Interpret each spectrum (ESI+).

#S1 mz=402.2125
[84.081,0.05] C5H10N+,[99.046,0.04] C5H7O2+,[103.099,0.05],[110.098,0.05] C7H12N+,[123.116,0.29] C9H15+,[145.050,0.39] C6H9O4+,[160.059,0.04],[185.104,0.04],[202.107,1.00] C9H16NO4+,[203.112,0.08],[228.122,0.11] C11H18NO4+,[253.040,0.04],[284.191,0.07],[402.207,0.30]
ID: Likely formula C19H31NO8 ([M+H]+, ion C19H32NO8+). tR 135 s.
Possible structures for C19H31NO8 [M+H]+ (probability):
- CC1(C)CC(OC(=O)CCC(=O)O)CC(C)(C)N1CCOC(=O)CCC(=O)O (in silico): 0.22
- other: 0.78

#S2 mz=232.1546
[75.970,0.09],[84.081,0.14] C5H10N+,[85.028,1.00] C4H5O2+,[85.945,0.09],[91.056,0.11] C7H7+,[110.980,0.10],[111.002,0.09],[127.035,0.09],[138.964,0.09],[144.027,0.14],[144.101,0.16],[169.928,0.09],[183.908,0.12],[229.985,0.10]
ID: Ion formula C11H22NO4+; adduct and structure open. tR 39 s.

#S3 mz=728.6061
[101.059,0.10] C5H9O2+,[107.088,0.10],[173.122,0.10],[236.238,0.13] C16H30N+,[264.270,1.00] C18H34N+,[265.272,0.22],[337.275,0.12] C21H37O3+,[530.532,0.17] C36H68NO+,[548.539,0.15] C36H70NO2+,[549.538,0.10] C40H69+,[550.550,0.10],[685.438,0.11],[686.440,0.17],[710.606,0.10]
ID: Fragments are those of a hexosylceramide. Mass fits HexCer 18:1;O2/18:0, C42H81NO8, as [M+H]+. Double-bond positions are not determined. tR 618 s.

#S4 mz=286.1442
[115.054,0.33] C9H7+,[135.044,0.33] C8H7O2+,[135.076,0.06],[143.049,0.20] C10H7O+,[144.049,0.14],[151.099,0.06],[159.044,0.11] C10H7O2+,[171.044,0.36] C11H7O2+,[172.046,0.08],[173.060,0.16] C11H9O2+,[201.055,1.00] C12H9O3+ (C5H11N lost),[202.059,0.28],[203.060,0.08],[286.141,0.20] C17H20NO3+ (precursor)
ID: C17H19NO3, [M+H]+: Piperine or an isomer (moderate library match). C(C=CC(=O)N1CCCCC1)=Cc1ccc2c(c1)OCO2. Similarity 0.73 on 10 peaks. tR 334 s.

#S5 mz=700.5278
[95.083,0.06],[109.101,0.08] C8H13+,[137.134,0.06] C10H17+,[184.074,0.72] C5H15NO4P+,[185.074,0.06],[264.238,0.05],[266.284,0.05] C18H36N+,[279.268,0.13] C19H35O+,[337.272,1.00] C21H37O3+,[338.276,0.31],[339.278,0.06],[364.260,0.22] C18H39NO4P+,[559.515,0.10] C37H67O3+,[560.515,0.06] C33H71NO3P+
ID: Ion formula C39H75NO7P+; adduct and structure open. Likely class: Glycerophospholipids. tR 574 s.

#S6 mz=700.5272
[119.085,0.12] C9H11+,[121.100,0.09],[135.115,0.08],[164.990,0.08],[184.074,0.73],[264.272,0.11],[279.266,0.12],[337.273,1.00] C21H37O3+,[338.277,0.24],[339.282,0.08],[364.260,0.11] C18H39NO4P+,[365.098,0.12],[438.302,0.09] C21H45NO6P+,[567.357,0.08]
ID: Ion formula C39H75NO7P+; adduct and structure open. tR 590 s.

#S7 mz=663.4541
[383.140,0.20] C22H24O4P+,[384.150,0.05],[439.203,0.39] C26H32O4P+,[440.208,0.14],[495.265,1.00] C30H40O4P+,[496.269,0.36],[497.270,0.06],[551.329,0.57] C34H48O4P+,[552.332,0.24],[553.330,0.05],[607.391,0.35] C38H56O4P+ (C4H8 lost),[608.393,0.24],[609.398,0.05],[663.456,0.09] C42H64O4P+ (precursor)
ID: Tris(2,4-di-tert-butylphenyl)phosphate, C42H63O4P, [M+H]+, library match (level 2). SMILES CC(C)(C)c1ccc(OP(=O)(Oc2ccc(C(C)(C)C)cc2C(C)(C)C)Oc2ccc(C(C)(C)C)cc2C(C)(C)C)c(C(C)(C)C)c1. tR 656 s.

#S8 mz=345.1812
[117.069,0.04] C9H9+,[132.081,0.05] C9H10N+,[143.051,0.03],[144.044,0.04],[145.067,0.03],[146.060,0.07] C9H8NO+,[147.043,0.06] C9H7O2+,[160.040,0.03],[160.075,0.04],[179.071,0.03],[188.070,1.00] C11H10NO2+,[189.073,0.14],[205.097,0.43] C11H13N2O2+,[206.085,0.09]
ID: Ion formula C19H25N2O4+; adduct and structure open. tR 192 s.

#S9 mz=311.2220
[81.031,0.06],[95.052,0.09],[95.085,0.09] C7H11+,[109.065,0.08] C7H9O+,[114.968,0.10],[116.971,0.07],[119.087,0.07] C9H11+,[141.069,0.10] C11H9+,[164.121,0.08],[177.129,0.11] C12H17O+,[237.151,0.06] C14H21O3+ (C4H10O lost),[293.211,1.00] C18H29O3+ (H2O lost),[293.252,0.09],[294.214,0.32]
ID: Ion formula C18H31O4+; adduct and structure open. tR 368 s.

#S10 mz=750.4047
[87.045,0.06] C4H7O2+,[119.086,0.07],[146.102,0.06],[190.841,0.06],[450.336,0.06],[489.160,0.06],[707.747,0.06],[709.380,1.00] C40H47F2N8O2+ (C2H3N lost),[710.385,0.46],[710.518,0.06],[711.380,0.79],[712.384,0.16],[713.397,0.10],[717.037,0.06]
ID: Level 4: C42H50F2N9O2+. tR 718 s.

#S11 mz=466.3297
[84.080,0.03],[89.058,0.03],[112.109,0.02],[133.086,0.03],[155.011,0.05] C3H8O5P+,[177.115,0.04],[294.316,1.00] C20H40N+,[295.319,0.22],[312.327,0.30] C20H42NO+,[313.332,0.06],[392.293,0.09] C20H43NO4P+ (C3H6O2 lost),[448.318,0.10] C23H47NO5P+ (H2O lost),[449.317,0.03],[466.331,0.11] C23H49NO6P+ (precursor)
ID: Likely formula C23H48NO6P ([M+H]+, ion C23H49NO6P+). Likely class: Glycerophospholipids. tR 434 s.
Possible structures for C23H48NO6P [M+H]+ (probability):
- CCCCCCCCC=CCCCCCCCCNCCOP(=O)(O)OCC(O)CO (in silico): 0.09
- other: 0.91

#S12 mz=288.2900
[74.932,0.09],[85.105,0.11],[88.076,0.37],[95.087,0.16] C7H11+,[102.090,0.09],[106.087,0.74],[107.091,0.18],[109.100,0.10] C8H13+,[129.883,0.08],[179.112,0.10],[209.923,0.08],[217.191,0.10],[224.174,0.08],[288.289,1.00] C17H38NO2+ (precursor)
ID: Ion formula C17H38NO2+; adduct and structure open. tR 324 s.

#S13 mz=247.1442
[115.054,0.11] C9H7+,[116.059,0.05],[117.067,0.04] C4H9N2O2+,[118.066,0.57] C8H8N+,[119.068,0.07],[142.065,0.18] C10H8N+,[143.074,0.23],[144.081,0.52] C10H10N+,[145.084,0.08],[146.061,1.00] C9H8NO+,[147.062,0.09],[170.058,0.10],[188.071,0.16] C11H10NO2+ (C3H9N lost),[189.075,0.09]
ID: Ion formula C14H19N2O2+; adduct and structure open. Likely class: Carboxylic acids and derivatives. tR 80 s.

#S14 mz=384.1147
[136.061,0.15],[148.064,0.05],[162.077,0.39],[163.072,0.05],[188.057,0.23],[192.053,0.21] C7H6N5O2+,[193.051,0.05],[206.066,0.07],[216.050,0.06],[234.065,0.21],[235.062,0.07],[252.073,1.00] C9H10N5O4+,[253.080,0.06],[254.073,0.05]
ID: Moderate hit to S-N6-succinyladenosine, O=C(O)CC(Nc1ncnc2c1ncn2C1OC(CO)C(O)C1O)C(=O)O; C14H17N5O8 as [M+H]+. The formula is firmer than the structure. Belongs to Nucleosides, nucleotides, and analogues > Purine nucleosides. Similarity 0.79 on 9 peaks. tR 41 s.

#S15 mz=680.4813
[383.140,0.06] C22H24O4P+,[439.204,0.21] C26H32O4P+,[440.206,0.06],[495.266,0.85] C30H40O4P+,[496.269,0.28],[497.275,0.06],[551.329,1.00] C34H48O4P+,[552.332,0.36],[553.334,0.07],[607.392,0.78] C38H56O4P+ (C4H11N lost),[608.395,0.29],[609.400,0.06],[663.454,0.43] C42H64O4P+ (NH3 lost),[664.457,0.20]
ID: Ion formula C42H67NO4P+; adduct and structure open. Likely class: Organic phosphoric acids and derivatives. tR 656 s.

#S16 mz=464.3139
[84.081,0.02],[95.086,0.03],[98.984,0.04] H4O4P+,[135.115,0.02],[142.026,0.02],[155.011,0.08] C3H8O5P+,[292.300,1.00] C20H38N+,[293.303,0.23],[310.309,0.38] C20H40NO+,[311.312,0.08],[390.275,0.08] C20H41NO4P+ (C3H6O2 lost),[391.279,0.04],[446.301,0.06] C23H45NO5P+ (H2O lost),[464.314,0.10] C23H47NO6P+ (precursor)
ID: Likely formula C23H46NO6P ([M+H]+, ion C23H47NO6P+). Likely class: Glycerophospholipids. tR 409 s.
Possible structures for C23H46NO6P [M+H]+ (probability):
- CCCCCC=CCC=CCCCCCCCCNCCOP(=O)(O)OCC(O)CO (in silico): 0.14
- other: 0.86

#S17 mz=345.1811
[91.054,0.26] C7H7+,[122.059,0.15] C7H8NO+,[135.043,0.11],[150.053,0.41],[163.040,0.08] C9H7O3+,[177.054,0.12] C10H9O3+,[178.051,1.00] C9H8NO3+,[179.053,0.07],[196.063,0.13],[206.082,0.21] C11H12NO3+,[310.142,0.74] C19H20NO3+ (H2O + NH3 lost),[311.147,0.11],[328.158,0.07] C19H22NO4+ (NH3 lost),[329.158,0.06]
ID: Likely formula C19H24N2O4 ([M+H]+, ion C19H25N2O4+). Likely class: Benzene and substituted derivatives. tR 207 s.
Possible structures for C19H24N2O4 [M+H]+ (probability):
- CC(CCc1ccccc1)NCC(O)c1cc(O)c(O)c(C(N)=O)c1: 0.43
- CC(CCc1ccccc1)NCC(O)c1ccc(O)c(C(N)=O)c1O (in silico): 0.06
- other: 0.51

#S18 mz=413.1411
[136.061,1.00],[137.064,0.14],[142.086,0.06],[162.041,0.67],[163.044,0.05],[168.925,0.06],[184.080,0.07],[203.189,0.06],[263.086,0.05],[281.099,0.28] C10H13N6O4+,[282.100,0.07],[283.103,0.07],[313.222,0.05],[345.977,0.06]
ID: Tentative: N6-Threonylcarbamoyladenosine (C15H20N6O8, [M+H]+), CC(O)C(NC(=O)Nc1ncnc2c1ncn2C1OC(CO)C(O)C1O)C(=O)O, or a close isomer. Belongs to Nucleosides, nucleotides, and analogues / Purine nucleosides. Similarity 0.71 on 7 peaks. tR 130 s.

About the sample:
Species: Homo sapiens
Mass spectrometer: maXis
Study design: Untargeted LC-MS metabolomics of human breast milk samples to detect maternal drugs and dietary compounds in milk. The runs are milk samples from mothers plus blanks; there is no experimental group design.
Method: RPLC positive mode, maXis impact HD
Material: breast milk
Title: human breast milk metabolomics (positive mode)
